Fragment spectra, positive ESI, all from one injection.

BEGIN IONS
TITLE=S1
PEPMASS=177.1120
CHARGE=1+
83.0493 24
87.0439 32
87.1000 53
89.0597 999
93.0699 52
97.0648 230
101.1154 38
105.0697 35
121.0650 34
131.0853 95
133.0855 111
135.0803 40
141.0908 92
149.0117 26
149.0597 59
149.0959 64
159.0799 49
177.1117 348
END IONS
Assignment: Composition C8H17O4+; not identified further. (p = 1.00). Retention 35 s.
Assigned peaks: 89.0597: C4H9O2+ | 93.0699: C7H9+ | 97.0648: C6H9O+ | 133.0855: C6H13O3+ | 141.0908: C8H13O2+ | 177.1117: precursor

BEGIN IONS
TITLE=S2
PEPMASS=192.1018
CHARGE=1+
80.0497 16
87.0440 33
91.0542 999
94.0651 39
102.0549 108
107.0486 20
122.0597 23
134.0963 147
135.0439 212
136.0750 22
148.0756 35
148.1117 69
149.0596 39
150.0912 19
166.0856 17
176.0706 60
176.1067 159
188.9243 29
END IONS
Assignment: Composition C11H14NO2+; not identified further. (p = 0.99). Retention 36 s.
Assigned peaks: 91.0542: C7H7+ | 102.0549: C4H8NO2+ | 134.0963: C9H12N+ | 135.0439: C8H7O2+ | 148.1117: C10H14N+ | 176.0706: C10H10NO2+

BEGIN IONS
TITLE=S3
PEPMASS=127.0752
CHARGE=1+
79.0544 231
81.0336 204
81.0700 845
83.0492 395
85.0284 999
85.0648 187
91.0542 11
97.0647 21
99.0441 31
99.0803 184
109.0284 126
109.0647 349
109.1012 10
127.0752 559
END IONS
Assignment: Composition C7H11O2+; not identified further. (p = 1.00). Retention 37 s.
Assigned peaks: 79.0544: C6H7+ | 81.0336: C5H5O+ | 81.0700: C6H9+ | 83.0492: C5H7O+ | 85.0284: C4H5O2+ | 85.0648: C5H9O+ | 99.0803: C6H11O+ | 109.0647: C7H9O+ | 127.0752: precursor

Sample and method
Study organism: Homo sapiens
Acquired on: Q Exactive
Extract: ethanol
Setting: house
Material: surface swab
Dataset: Homechem LCMS data
Keywords: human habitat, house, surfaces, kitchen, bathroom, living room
